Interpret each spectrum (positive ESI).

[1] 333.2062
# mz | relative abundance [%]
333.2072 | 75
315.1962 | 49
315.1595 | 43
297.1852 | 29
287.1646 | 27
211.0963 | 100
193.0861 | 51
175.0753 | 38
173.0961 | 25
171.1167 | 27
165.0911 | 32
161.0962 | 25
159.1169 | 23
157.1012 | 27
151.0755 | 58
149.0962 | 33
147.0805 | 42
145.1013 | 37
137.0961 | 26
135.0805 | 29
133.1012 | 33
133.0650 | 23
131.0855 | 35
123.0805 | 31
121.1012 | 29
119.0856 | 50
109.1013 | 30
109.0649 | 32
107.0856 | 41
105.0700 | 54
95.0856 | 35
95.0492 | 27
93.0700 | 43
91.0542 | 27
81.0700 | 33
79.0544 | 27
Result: Ion formula C20H29O4+; adduct and structure open. (p = 1.00). Retention 7.2 min.
Annotated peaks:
79.0544 = C6H7+
81.0700 = C6H9+
91.0542 = C7H7+
93.0700 = C7H9+
95.0492 = C6H7O+
95.0856 = C7H11+
105.0700 = C8H9+
107.0856 = C8H11+
109.0649 = C7H9O+
109.1013 = C8H13+
119.0856 = C9H11+
121.1012 = C9H13+
123.0805 = C8H11O+
131.0855 = C10H11+
133.0650 = C9H9O+
133.1012 = C10H13+
135.0805 = C9H11O+
137.0961 = C9H13O+
145.1013 = C11H13+
147.0805 = C10H11O+
149.0962 = C10H13O+
151.0755 = C9H11O2+
157.1012 = C12H13+
159.1169 = C12H15+
161.0962 = C11H13O+
165.0911 = C10H13O2+
171.1167 = C13H15+
173.0961 = C12H13O+
175.0753 = C11H11O2+
193.0861 = C11H13O3+
211.0963 = C11H15O4+
287.1646 = C18H23O3+ (C2H6O lost)
297.1852 = C20H25O2+ (2 H2O lost)
315.1962 = C20H27O3+ (H2O lost)
333.2072 = precursor

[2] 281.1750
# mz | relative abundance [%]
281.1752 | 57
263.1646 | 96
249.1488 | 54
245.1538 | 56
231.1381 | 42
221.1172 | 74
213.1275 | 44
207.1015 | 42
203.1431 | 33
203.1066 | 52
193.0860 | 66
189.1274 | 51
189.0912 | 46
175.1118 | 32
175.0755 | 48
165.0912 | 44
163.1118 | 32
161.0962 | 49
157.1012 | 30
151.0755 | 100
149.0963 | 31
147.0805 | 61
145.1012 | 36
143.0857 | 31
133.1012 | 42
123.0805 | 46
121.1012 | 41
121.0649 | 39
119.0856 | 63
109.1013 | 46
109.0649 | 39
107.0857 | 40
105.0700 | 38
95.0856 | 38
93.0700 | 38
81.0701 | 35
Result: Ion formula C16H25O4+; adduct and structure open. (p = 1.00). Retention 7.2 min.
Annotated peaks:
81.0701 = C6H9+
93.0700 = C7H9+
95.0856 = C7H11+
105.0700 = C8H9+
107.0857 = C8H11+
109.0649 = C7H9O+
109.1013 = C8H13+
119.0856 = C9H11+
121.0649 = C8H9O+
121.1012 = C9H13+
123.0805 = C8H11O+
133.1012 = C10H13+
143.0857 = C11H11+
145.1012 = C11H13+
147.0805 = C10H11O+
149.0963 = C10H13O+
151.0755 = C9H11O2+
161.0962 = C11H13O+
163.1118 = C11H15O+
165.0912 = C10H13O2+
175.1118 = C12H15O+
189.1274 = C13H17O+ (C3H8O3 lost)
193.0860 = C11H13O3+ (C5H12O lost)
203.1066 = C13H15O2+ (C3H10O2 lost)
203.1431 = C14H19O+ (C2H6O3 lost)
207.1015 = C12H15O3+ (C4H10O lost)
213.1275 = C15H17O+ (CH8O3 lost)
221.1172 = C13H17O3+ (C3H8O lost)
231.1381 = C15H19O2+ (CH6O2 lost)
245.1538 = C16H21O2+ (2 H2O lost)
249.1488 = C15H21O3+ (CH4O lost)
263.1646 = C16H23O3+ (H2O lost)
281.1752 = precursor

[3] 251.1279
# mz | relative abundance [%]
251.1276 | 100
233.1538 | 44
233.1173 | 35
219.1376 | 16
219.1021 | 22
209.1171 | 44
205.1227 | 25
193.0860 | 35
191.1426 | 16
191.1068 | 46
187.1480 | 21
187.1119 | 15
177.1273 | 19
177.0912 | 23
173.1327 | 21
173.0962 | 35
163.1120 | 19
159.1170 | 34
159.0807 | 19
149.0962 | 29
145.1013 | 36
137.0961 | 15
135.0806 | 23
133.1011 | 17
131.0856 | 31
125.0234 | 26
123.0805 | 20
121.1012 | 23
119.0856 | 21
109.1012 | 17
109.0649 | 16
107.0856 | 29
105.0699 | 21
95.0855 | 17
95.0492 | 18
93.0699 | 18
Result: Ion formula C14H19O4+; adduct and structure open. (p = 0.99). Retention 7.1 min.
Annotated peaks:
93.0699 = C7H9+
95.0492 = C6H7O+
95.0855 = C7H11+
105.0699 = C8H9+
107.0856 = C8H11+
109.0649 = C7H9O+
109.1012 = C8H13+
119.0856 = C9H11+
121.1012 = C9H13+
123.0805 = C8H11O+
125.0234 = C6H5O3+
131.0856 = C10H11+
133.1011 = C10H13+
135.0806 = C9H11O+
137.0961 = C9H13O+
145.1013 = C11H13+
149.0962 = C10H13O+
159.0807 = C11H11O+ (C3H8O3 lost)
159.1170 = C12H15+ (C2H4O4 lost)
163.1120 = C11H15O+ (C3H4O3 lost)
173.0962 = C12H13O+ (C2H6O3 lost)
173.1327 = C13H17+ (CH2O4 lost)
177.0912 = C11H13O2+ (C3H6O2 lost)
177.1273 = C12H17O+ (C2H2O3 lost)
187.1119 = C13H15O+ (CH2O2 + H2O lost)
191.1068 = C12H15O2+ (C2H4O2 lost)
193.0860 = C11H13O3+ (C3H6O lost)
205.1227 = C13H17O2+ (CH2O2 lost)
209.1171 = C12H17O3+ (C2H2O lost)
219.1021 = C13H15O3+ (CH4O lost)
233.1173 = C14H17O3+ (H2O lost)
251.1276 = precursor

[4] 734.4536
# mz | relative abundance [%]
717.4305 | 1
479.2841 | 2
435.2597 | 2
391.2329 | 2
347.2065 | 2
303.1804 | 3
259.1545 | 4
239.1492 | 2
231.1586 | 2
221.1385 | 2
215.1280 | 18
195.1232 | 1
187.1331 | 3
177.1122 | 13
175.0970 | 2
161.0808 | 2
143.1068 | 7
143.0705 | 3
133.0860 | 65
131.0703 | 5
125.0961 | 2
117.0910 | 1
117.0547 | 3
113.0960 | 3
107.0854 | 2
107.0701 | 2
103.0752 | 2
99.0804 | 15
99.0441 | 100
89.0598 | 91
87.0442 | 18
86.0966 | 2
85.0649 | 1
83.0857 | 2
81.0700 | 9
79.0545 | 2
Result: C33H68NO16+; most likely C33H64O16 as [M+NH4]+. No structure assigned. (p = 0.97). Retention 7.1 min.
Annotated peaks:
81.0700 = C6H9+
87.0442 = C4H7O2+
89.0598 = C4H9O2+
99.0441 = C5H7O2+
99.0804 = C6H11O+
131.0703 = C6H11O3+
133.0860 = C6H13O3+
143.1068 = C8H15O2+
177.1122 = C8H17O4+
215.1280 = C11H19O4+
259.1545 = C13H23O5+

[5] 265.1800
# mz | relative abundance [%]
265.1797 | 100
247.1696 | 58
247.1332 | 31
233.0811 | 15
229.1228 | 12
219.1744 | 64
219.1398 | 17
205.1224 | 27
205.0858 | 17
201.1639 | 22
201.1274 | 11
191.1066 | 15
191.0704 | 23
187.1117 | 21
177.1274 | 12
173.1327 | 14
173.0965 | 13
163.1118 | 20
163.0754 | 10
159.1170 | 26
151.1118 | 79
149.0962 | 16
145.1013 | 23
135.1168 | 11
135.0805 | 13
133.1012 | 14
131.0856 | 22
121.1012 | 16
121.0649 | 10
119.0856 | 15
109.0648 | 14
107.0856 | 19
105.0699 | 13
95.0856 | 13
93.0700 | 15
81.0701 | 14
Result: Ion formula C16H25O3+; adduct and structure open. (p = 1.00). Retention 7.2 min.
Annotated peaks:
81.0701 = C6H9+
93.0700 = C7H9+
95.0856 = C7H11+
105.0699 = C8H9+
107.0856 = C8H11+
109.0648 = C7H9O+
119.0856 = C9H11+
121.0649 = C8H9O+
121.1012 = C9H13+
131.0856 = C10H11+
133.1012 = C10H13+
135.0805 = C9H11O+
135.1168 = C10H15+
145.1013 = C11H13+
149.0962 = C10H13O+
151.1118 = C10H15O+
159.1170 = C12H15+
163.0754 = C10H11O2+
163.1118 = C11H15O+
173.1327 = C13H17+ (C3H8O3 lost)
177.1274 = C12H17O+ (C4H8O2 lost)
187.1117 = C13H15O+ (C3H10O2 lost)
191.1066 = C12H15O2+ (C4H10O lost)
201.1274 = C14H17O+ (C2H8O2 lost)
201.1639 = C15H21+ (CH2O2 + H2O lost)
205.1224 = C13H17O2+ (C3H8O lost)
219.1744 = C15H23O+ (CH2O2 lost)
247.1696 = C16H23O2+ (H2O lost)
265.1797 = precursor

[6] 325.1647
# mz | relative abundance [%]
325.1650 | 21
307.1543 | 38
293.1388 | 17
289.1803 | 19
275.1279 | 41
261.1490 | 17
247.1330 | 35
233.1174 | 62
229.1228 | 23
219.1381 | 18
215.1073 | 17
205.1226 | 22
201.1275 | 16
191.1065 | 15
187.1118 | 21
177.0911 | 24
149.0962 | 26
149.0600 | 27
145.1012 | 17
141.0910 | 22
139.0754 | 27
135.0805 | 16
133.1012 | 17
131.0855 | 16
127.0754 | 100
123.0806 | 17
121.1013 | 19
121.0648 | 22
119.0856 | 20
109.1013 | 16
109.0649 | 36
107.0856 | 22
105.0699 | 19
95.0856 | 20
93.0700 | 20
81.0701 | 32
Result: C17H25O6+; most likely C17H24O6 as [M+H]+. No structure assigned. (p = 0.84). Retention 7.0 min.
Annotated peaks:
81.0701 = C6H9+
93.0700 = C7H9+
95.0856 = C7H11+
105.0699 = C8H9+
107.0856 = C8H11+
109.0649 = C7H9O+
109.1013 = C8H13+
119.0856 = C9H11+
121.0648 = C8H9O+
121.1013 = C9H13+
123.0806 = C8H11O+
127.0754 = C7H11O2+
131.0855 = C10H11+
133.1012 = C10H13+
135.0805 = C9H11O+
139.0754 = C8H11O2+
141.0910 = C8H13O2+
145.1012 = C11H13+
149.0600 = C9H9O2+
149.0962 = C10H13O+
177.0911 = C11H13O2+
187.1118 = C13H15O+
191.1065 = C12H15O2+
201.1275 = C14H17O+
205.1226 = C13H17O2+
215.1073 = C14H15O2+
219.1381 = C14H19O2+
229.1228 = C15H17O2+ (C2H8O4 lost)
233.1174 = C14H17O3+ (C3H8O3 lost)
247.1330 = C15H19O3+ (C2H6O3 lost)
261.1490 = C16H21O3+ (CH2O2 + H2O lost)
275.1279 = C16H19O4+ (CH6O2 lost)
293.1388 = C16H21O5+ (CH4O lost)
307.1543 = C17H23O5+ (H2O lost)
325.1650 = precursor

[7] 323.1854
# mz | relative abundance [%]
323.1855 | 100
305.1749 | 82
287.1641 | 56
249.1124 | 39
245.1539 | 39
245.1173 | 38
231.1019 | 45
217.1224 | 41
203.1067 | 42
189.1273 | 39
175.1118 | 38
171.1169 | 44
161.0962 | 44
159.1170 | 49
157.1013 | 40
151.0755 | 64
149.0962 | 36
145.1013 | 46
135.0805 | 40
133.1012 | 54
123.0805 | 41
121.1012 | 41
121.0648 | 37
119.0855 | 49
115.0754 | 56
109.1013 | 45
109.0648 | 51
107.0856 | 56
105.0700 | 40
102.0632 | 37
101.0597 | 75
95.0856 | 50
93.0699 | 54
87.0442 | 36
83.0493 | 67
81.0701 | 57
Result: C18H27O5+; most likely C18H26O5 as [M+H]+. No structure assigned. (p = 0.83). Retention 7.2 min.
Structure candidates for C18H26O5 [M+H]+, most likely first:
CC=CCC1C(=O)OC2OC3(C)CCC4C(C)CCC1C24OO3, p=0.16
C=CCC1(C)C(=O)OC2OC3(C)CCC4C(C)CCC1C24OO3, p=0.07
C=C1COC2OC3OC4(C)CCC5C(C)CCC(C12C)C35OO4, p=0.05
CC(=CC(=O)O)C=C(C)CC(C)C=CCCC1OC(=O)C1CO, p=0.05
other, p=0.67
Annotated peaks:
81.0701 = C6H9+
83.0493 = C5H7O+
87.0442 = C4H7O2+
93.0699 = C7H9+
95.0856 = C7H11+
101.0597 = C5H9O2+
105.0700 = C8H9+
107.0856 = C8H11+
109.0648 = C7H9O+
109.1013 = C8H13+
115.0754 = C6H11O2+
119.0855 = C9H11+
121.0648 = C8H9O+
121.1012 = C9H13+
123.0805 = C8H11O+
133.1012 = C10H13+
135.0805 = C9H11O+
145.1013 = C11H13+
149.0962 = C10H13O+
151.0755 = C9H11O2+
157.1013 = C12H13+
159.1170 = C12H15+
161.0962 = C11H13O+
171.1169 = C13H15+
175.1118 = C12H15O+
189.1273 = C13H17O+
203.1067 = C13H15O2+
217.1224 = C14H17O2+
245.1173 = C15H17O3+ (C3H10O2 lost)
245.1539 = C16H21O2+ (C2H6O3 lost)
249.1124 = C14H17O4+ (C4H10O lost)
287.1641 = C18H23O3+ (2 H2O lost)
305.1749 = C18H25O4+ (H2O lost)
323.1855 = precursor

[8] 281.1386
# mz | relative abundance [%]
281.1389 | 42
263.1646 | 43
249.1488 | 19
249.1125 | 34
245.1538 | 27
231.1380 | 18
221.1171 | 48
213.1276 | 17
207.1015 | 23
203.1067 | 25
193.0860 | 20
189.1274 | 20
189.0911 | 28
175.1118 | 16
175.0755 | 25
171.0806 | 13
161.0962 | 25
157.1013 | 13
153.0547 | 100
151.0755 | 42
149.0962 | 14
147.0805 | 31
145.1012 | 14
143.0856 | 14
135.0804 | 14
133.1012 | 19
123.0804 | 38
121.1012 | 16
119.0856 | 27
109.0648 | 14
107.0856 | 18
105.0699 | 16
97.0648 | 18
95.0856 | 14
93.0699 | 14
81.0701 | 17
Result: Ion formula C15H21O5+; adduct and structure open. (p = 0.99). Retention 7.2 min.
Annotated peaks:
81.0701 = C6H9+
93.0699 = C7H9+
95.0856 = C7H11+
97.0648 = C6H9O+
105.0699 = C8H9+
107.0856 = C8H11+
109.0648 = C7H9O+
119.0856 = C9H11+
121.1012 = C9H13+
123.0804 = C8H11O+
133.1012 = C10H13+
135.0804 = C9H11O+
143.0856 = C11H11+
145.1012 = C11H13+
147.0805 = C10H11O+
149.0962 = C10H13O+
151.0755 = C9H11O2+
153.0547 = C8H9O3+
157.1013 = C12H13+
161.0962 = C11H13O+
171.0806 = C12H11O+
175.0755 = C11H11O2+
175.1118 = C12H15O+
189.0911 = C12H13O2+ (C3H8O3 lost)
189.1274 = C13H17O+ (C2H4O4 lost)
193.0860 = C11H13O3+ (C4H8O2 lost)
203.1067 = C13H15O2+ (C2H6O3 lost)
207.1015 = C12H15O3+ (C3H6O2 lost)
221.1171 = C13H17O3+ (C2H4O2 lost)
249.1125 = C14H17O4+ (CH4O lost)
281.1389 = precursor

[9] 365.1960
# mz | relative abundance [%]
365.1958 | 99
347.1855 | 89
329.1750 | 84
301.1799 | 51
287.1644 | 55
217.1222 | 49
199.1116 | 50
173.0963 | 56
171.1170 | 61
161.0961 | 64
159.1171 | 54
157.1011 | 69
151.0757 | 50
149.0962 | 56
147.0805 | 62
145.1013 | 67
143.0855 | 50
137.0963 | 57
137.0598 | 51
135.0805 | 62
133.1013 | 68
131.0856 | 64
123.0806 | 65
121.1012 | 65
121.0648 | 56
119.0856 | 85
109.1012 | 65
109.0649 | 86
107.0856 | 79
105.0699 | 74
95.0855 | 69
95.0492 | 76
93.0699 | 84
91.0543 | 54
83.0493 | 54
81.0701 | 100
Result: C20H29O6+; most likely C20H28O6 as [M+H]+. No structure assigned. (p = 0.73). Retention 7.2 min.
Annotated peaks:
81.0701 = C6H9+
83.0493 = C5H7O+
91.0543 = C7H7+
93.0699 = C7H9+
95.0492 = C6H7O+
95.0855 = C7H11+
105.0699 = C8H9+
107.0856 = C8H11+
109.0649 = C7H9O+
109.1012 = C8H13+
119.0856 = C9H11+
121.0648 = C8H9O+
121.1012 = C9H13+
123.0806 = C8H11O+
131.0856 = C10H11+
133.1013 = C10H13+
135.0805 = C9H11O+
137.0598 = C8H9O2+
137.0963 = C9H13O+
143.0855 = C11H11+
145.1013 = C11H13+
147.0805 = C10H11O+
149.0962 = C10H13O+
151.0757 = C9H11O2+
157.1011 = C12H13+
159.1171 = C12H15+
161.0961 = C11H13O+
171.1170 = C13H15+
173.0963 = C12H13O+
199.1116 = C14H15O+
217.1222 = C14H17O2+
287.1644 = C18H23O3+ (C2H6O3 lost)
301.1799 = C19H25O3+ (CH2O2 + H2O lost)
329.1750 = C20H25O4+ (2 H2O lost)
347.1855 = C20H27O5+ (H2O lost)
365.1958 = precursor

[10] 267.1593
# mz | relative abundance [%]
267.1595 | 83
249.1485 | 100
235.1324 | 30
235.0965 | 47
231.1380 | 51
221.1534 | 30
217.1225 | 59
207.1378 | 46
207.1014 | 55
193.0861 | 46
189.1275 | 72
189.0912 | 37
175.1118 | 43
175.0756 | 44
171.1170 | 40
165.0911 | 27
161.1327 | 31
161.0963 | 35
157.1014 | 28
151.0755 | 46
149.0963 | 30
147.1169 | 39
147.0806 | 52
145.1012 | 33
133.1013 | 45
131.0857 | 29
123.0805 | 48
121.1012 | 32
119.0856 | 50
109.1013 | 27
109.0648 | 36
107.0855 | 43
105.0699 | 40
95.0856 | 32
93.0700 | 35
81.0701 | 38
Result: Ion formula C15H23O4+; adduct and structure open. (p = 1.00). Retention 7.2 min.
Annotated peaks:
81.0701 = C6H9+
93.0700 = C7H9+
95.0856 = C7H11+
105.0699 = C8H9+
107.0855 = C8H11+
109.0648 = C7H9O+
109.1013 = C8H13+
119.0856 = C9H11+
121.1012 = C9H13+
123.0805 = C8H11O+
131.0857 = C10H11+
133.1013 = C10H13+
145.1012 = C11H13+
147.0806 = C10H11O+
147.1169 = C11H15+
149.0963 = C10H13O+
151.0755 = C9H11O2+
157.1014 = C12H13+
161.0963 = C11H13O+
161.1327 = C12H17+
165.0911 = C10H13O2+
171.1170 = C13H15+ (C2H8O4 lost)
175.1118 = C12H15O+ (C3H8O3 lost)
189.0912 = C12H13O2+ (C3H10O2 lost)
189.1275 = C13H17O+ (C2H6O3 lost)
193.0861 = C11H13O3+ (C4H10O lost)
207.1014 = C12H15O3+ (C3H8O lost)
207.1378 = C13H19O2+ (C2H4O2 lost)
217.1225 = C14H17O2+ (CH6O2 lost)
221.1534 = C14H21O2+ (CH2O2 lost)
231.1380 = C15H19O2+ (2 H2O lost)
235.1324 = C14H19O3+ (CH4O lost)
249.1485 = C15H21O3+ (H2O lost)
267.1595 = precursor

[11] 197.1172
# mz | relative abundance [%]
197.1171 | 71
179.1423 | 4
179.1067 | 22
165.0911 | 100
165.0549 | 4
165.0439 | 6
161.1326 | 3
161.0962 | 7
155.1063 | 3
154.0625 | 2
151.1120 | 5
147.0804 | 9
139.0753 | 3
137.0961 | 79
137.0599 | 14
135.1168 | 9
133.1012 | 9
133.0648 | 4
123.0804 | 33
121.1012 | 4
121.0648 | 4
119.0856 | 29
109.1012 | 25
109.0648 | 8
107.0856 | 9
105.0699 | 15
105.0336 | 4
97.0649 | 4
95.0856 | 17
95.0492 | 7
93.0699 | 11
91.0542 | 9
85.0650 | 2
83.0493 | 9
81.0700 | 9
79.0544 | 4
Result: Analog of Methyl jasmonate (CCC=CCC1C(=O)CCC1CC(=O)OC); mass difference -28.0313, -C2H4. Ion C11H17O3+, neutral C11H16O3. Treat the relationship as a lead only. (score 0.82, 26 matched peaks). Retention 7.0 min.
Annotated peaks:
79.0544 = C6H7+
81.0700 = C6H9+
83.0493 = C5H7O+
85.0650 = C5H9O+
91.0542 = C7H7+
93.0699 = C7H9+
95.0492 = C6H7O+
95.0856 = C7H11+
97.0649 = C6H9O+
105.0699 = C8H9+ (C3H8O3 lost)
107.0856 = C8H11+ (C3H6O3 lost)
109.0648 = C7H9O+ (C4H8O2 lost)
109.1012 = C8H13+ (C3H4O3 lost)
119.0856 = C9H11+ (C2H6O3 lost)
121.0648 = C8H9O+ (C3H8O2 lost)
121.1012 = C9H13+ (C2H4O3 lost)
123.0804 = C8H11O+ (C3H6O2 lost)
133.1012 = C10H13+ (CH2O2 + H2O lost)
137.0599 = C8H9O2+ (C3H8O lost)
137.0961 = C9H13O+ (C2H4O2 lost)
147.0804 = C10H11O+ (CH6O2 lost)
151.1120 = C10H15O+ (CH2O2 lost)
161.0962 = C11H13O+ (2 H2O lost)
165.0911 = C10H13O2+ (CH4O lost)
179.1067 = C11H15O2+ (H2O lost)
197.1171 = precursor

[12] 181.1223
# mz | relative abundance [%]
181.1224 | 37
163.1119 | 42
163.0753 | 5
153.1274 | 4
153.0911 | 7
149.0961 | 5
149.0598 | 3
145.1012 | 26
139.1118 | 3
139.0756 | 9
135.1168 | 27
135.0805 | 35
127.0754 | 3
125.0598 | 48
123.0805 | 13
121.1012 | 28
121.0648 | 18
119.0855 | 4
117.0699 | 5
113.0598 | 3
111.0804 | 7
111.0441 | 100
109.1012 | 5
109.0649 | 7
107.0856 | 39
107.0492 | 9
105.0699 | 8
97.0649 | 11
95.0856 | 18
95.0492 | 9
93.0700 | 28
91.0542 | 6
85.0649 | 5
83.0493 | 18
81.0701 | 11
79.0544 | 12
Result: Ion formula C11H17O2+; adduct and structure open. (p = 1.00). Retention 7.0 min.
Annotated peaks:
79.0544 = C6H7+
81.0701 = C6H9+
83.0493 = C5H7O+ (C6H10O lost)
85.0649 = C5H9O+ (C6H8O lost)
91.0542 = C7H7+ (C4H10O2 lost)
93.0700 = C7H9+ (C4H8O2 lost)
95.0492 = C6H7O+ (C5H10O lost)
95.0856 = C7H11+ (C4H6O2 lost)
97.0649 = C6H9O+ (C5H8O lost)
105.0699 = C8H9+ (C3H8O2 lost)
107.0492 = C7H7O+ (C4H10O lost)
107.0856 = C8H11+ (C3H6O2 lost)
109.0649 = C7H9O+ (C4H8O lost)
109.1012 = C8H13+ (C3H4O2 lost)
111.0441 = C6H7O2+ (C5H10 lost)
111.0804 = C7H11O+ (C4H6O lost)
117.0699 = C9H9+ (C2H8O2 lost)
121.0648 = C8H9O+ (C3H8O lost)
121.1012 = C9H13+ (C2H4O2 lost)
123.0805 = C8H11O+ (C3H6O lost)
125.0598 = C7H9O2+ (C4H8 lost)
135.0805 = C9H11O+ (C2H6O lost)
135.1168 = C10H15+ (CH2O2 lost)
139.0756 = C8H11O2+ (C3H6 lost)
145.1012 = C11H13+ (2 H2O lost)
149.0961 = C10H13O+ (CH4O lost)
153.0911 = C9H13O2+ (C2H4 lost)
153.1274 = C10H17O+ (CO lost)
163.1119 = C11H15O+ (H2O lost)
181.1224 = precursor

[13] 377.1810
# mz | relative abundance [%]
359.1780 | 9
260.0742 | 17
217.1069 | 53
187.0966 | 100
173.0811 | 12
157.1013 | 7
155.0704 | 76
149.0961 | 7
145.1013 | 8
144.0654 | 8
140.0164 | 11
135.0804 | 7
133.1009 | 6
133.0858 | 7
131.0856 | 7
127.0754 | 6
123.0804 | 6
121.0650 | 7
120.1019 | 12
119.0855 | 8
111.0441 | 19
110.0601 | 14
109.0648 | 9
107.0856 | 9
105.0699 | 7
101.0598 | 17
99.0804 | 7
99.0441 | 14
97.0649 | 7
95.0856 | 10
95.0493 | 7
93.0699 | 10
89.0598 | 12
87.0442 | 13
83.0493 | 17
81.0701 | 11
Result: C17H29O9+; most likely C17H28O9 as [M+H]+. No structure assigned. (p = 0.92). Retention 7.1 min.
Annotated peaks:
81.0701 = C6H9+
83.0493 = C5H7O+
87.0442 = C4H7O2+
89.0598 = C4H9O2+
93.0699 = C7H9+
95.0493 = C6H7O+
95.0856 = C7H11+
97.0649 = C6H9O+
99.0441 = C5H7O2+
99.0804 = C6H11O+
101.0598 = C5H9O2+
105.0699 = C8H9+
107.0856 = C8H11+
109.0648 = C7H9O+
111.0441 = C6H7O2+
119.0855 = C9H11+
121.0650 = C8H9O+
123.0804 = C8H11O+
127.0754 = C7H11O2+
131.0856 = C10H11+
133.0858 = C6H13O3+
133.1009 = C10H13+
135.0804 = C9H11O+
145.1013 = C11H13+
149.0961 = C10H13O+
155.0704 = C8H11O3+
157.1013 = C12H13+
173.0811 = C8H13O4+
187.0966 = C9H15O4+
217.1069 = C10H17O5+

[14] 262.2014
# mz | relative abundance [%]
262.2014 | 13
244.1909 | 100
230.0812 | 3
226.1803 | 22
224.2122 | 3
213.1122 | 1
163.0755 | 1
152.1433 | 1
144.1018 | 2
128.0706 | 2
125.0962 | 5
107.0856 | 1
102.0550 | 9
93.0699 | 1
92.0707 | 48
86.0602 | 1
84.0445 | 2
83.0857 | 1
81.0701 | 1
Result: C13H28NO4+; most likely C13H27NO4 as [M+H]+. No structure assigned. (p = 0.99). Retention 7.2 min.
Annotated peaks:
92.0707 = C3H10NO2+
102.0550 = C4H8NO2+
125.0962 = C8H13O+
226.1803 = C13H24NO2+ (2 H2O lost)
244.1909 = C13H26NO3+ (H2O lost)
262.2014 = precursor

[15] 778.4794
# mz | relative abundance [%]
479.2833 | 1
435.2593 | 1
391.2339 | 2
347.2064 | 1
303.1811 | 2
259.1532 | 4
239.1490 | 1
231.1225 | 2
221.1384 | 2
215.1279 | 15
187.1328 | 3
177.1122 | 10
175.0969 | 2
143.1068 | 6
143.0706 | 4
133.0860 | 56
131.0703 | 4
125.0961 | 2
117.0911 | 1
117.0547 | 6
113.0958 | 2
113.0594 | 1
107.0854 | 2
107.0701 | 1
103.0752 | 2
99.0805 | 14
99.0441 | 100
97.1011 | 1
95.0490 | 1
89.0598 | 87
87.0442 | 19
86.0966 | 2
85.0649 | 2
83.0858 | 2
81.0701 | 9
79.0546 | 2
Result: C35H72NO17+; most likely C35H68O17 as [M+NH4]+. No structure assigned. (p = 0.98). Retention 7.1 min.
Structure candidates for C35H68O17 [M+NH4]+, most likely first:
C#CCOCCOCCOCCOCCOCCOCCOCCOCCOCCOCCOCCOCCOCCOCCOCCOCCO, p=0.16
other, p=0.84
Annotated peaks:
81.0701 = C6H9+
87.0442 = C4H7O2+
89.0598 = C4H9O2+
99.0441 = C5H7O2+
99.0805 = C6H11O+
117.0547 = C5H9O3+
131.0703 = C6H11O3+
133.0860 = C6H13O3+
143.1068 = C8H15O2+
177.1122 = C8H17O4+
215.1279 = C11H19O4+

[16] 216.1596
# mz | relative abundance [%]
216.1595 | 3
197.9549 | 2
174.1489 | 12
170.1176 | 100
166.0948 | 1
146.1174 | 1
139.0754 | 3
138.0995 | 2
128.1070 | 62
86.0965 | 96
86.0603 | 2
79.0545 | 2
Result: Ethyl 3-(N-butylacetamido)propionate, CCCCN(CCC(=O)OCC)C(C)=O; C11H21NO3, [M+H]+. No standard was run. Likely class: Carboxylic acids and derivatives. (p = 0.96). Retention 7.1 min.
Structure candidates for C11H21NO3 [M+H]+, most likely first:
Ethyl 3-(N-butylacetamido)propionate, CCCCN(CCC(=O)OCC)C(C)=O, p=0.96
other, p=0.04
Annotated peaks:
86.0965 = C5H12N+
128.1070 = C7H14NO+ (piece *CN(CCCC)C(C)=O)
170.1176 = C9H16NO2+ (C2H6O lost)
174.1489 = C9H20NO2+ (C2H2O lost)
216.1595 = precursor

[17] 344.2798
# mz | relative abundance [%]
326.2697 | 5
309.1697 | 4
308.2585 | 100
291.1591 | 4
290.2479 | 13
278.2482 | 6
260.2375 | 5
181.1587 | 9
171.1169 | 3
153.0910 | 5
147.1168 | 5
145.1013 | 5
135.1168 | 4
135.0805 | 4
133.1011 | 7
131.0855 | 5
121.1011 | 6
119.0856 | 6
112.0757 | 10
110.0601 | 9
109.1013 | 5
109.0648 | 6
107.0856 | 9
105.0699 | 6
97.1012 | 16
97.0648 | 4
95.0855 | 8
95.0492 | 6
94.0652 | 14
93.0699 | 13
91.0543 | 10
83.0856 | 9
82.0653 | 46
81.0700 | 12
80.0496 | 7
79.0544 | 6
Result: Ion formula C19H38NO4+; adduct and structure open. (p = 0.99). Retention 7.1 min.
Annotated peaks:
79.0544 = C6H7+
80.0496 = C5H6N+
81.0700 = C6H9+
82.0653 = C5H8N+
83.0856 = C6H11+
91.0543 = C7H7+
93.0699 = C7H9+
94.0652 = C6H8N+
95.0492 = C6H7O+
95.0855 = C7H11+
97.1012 = C7H13+
105.0699 = C8H9+
107.0856 = C8H11+
109.0648 = C7H9O+
109.1013 = C8H13+
110.0601 = C6H8NO+
112.0757 = C6H10NO+
119.0856 = C9H11+
121.1011 = C9H13+
131.0855 = C10H11+
133.1011 = C10H13+
135.0805 = C9H11O+
145.1013 = C11H13+
147.1168 = C11H15+
153.0910 = C9H13O2+
181.1587 = C12H21O+
260.2375 = C18H30N+ (CH8O4 lost)
278.2482 = C18H32NO+ (CH6O3 lost)
290.2479 = C19H32NO+ (3 H2O lost)
308.2585 = C19H34NO2+ (2 H2O lost)
326.2697 = C19H36NO3+ (H2O lost)

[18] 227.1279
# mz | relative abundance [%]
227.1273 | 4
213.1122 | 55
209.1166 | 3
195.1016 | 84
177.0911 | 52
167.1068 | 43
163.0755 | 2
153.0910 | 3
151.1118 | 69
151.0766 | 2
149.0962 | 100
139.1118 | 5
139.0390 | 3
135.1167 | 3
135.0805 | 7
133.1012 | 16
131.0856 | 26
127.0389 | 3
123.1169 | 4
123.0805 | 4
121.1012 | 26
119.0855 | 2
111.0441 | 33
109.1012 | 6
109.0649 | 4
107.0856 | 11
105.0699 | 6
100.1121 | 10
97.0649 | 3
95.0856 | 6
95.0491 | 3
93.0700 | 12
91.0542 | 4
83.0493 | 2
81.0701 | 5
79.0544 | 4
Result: C12H19O4+; most likely C12H18O4 as [M+H]+. No structure assigned. (p = 0.99). Retention 7.1 min.
Annotated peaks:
79.0544 = C6H7+
81.0701 = C6H9+
91.0542 = C7H7+
93.0700 = C7H9+
95.0856 = C7H11+
105.0699 = C8H9+
107.0856 = C8H11+
109.1012 = C8H13+
111.0441 = C6H7O2+
121.1012 = C9H13+
123.0805 = C8H11O+
131.0856 = C10H11+ (C2H8O4 lost)
133.1012 = C10H13+ (C2H6O4 lost)
135.0805 = C9H11O+ (C3H8O3 lost)
139.1118 = C9H15O+ (C3H4O3 lost)
149.0962 = C10H13O+ (C2H6O3 lost)
151.1118 = C10H15O+ (C2H4O3 lost)
167.1068 = C10H15O2+ (C2H4O2 lost)
177.0911 = C11H13O2+ (CH6O2 lost)
195.1016 = C11H15O3+ (CH4O lost)
213.1122 = C11H17O4+ (CH2 lost)
227.1273 = precursor

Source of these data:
Source given for the study: environmental samples
Acquired on: Q Exactive
Study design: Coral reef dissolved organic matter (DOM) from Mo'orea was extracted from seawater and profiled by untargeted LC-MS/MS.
Setting: coral reef, Mo'orea
Material: seawater DOM (PPL extract)
Method: Q Exactive LC-MS/MS, PPL extract
Data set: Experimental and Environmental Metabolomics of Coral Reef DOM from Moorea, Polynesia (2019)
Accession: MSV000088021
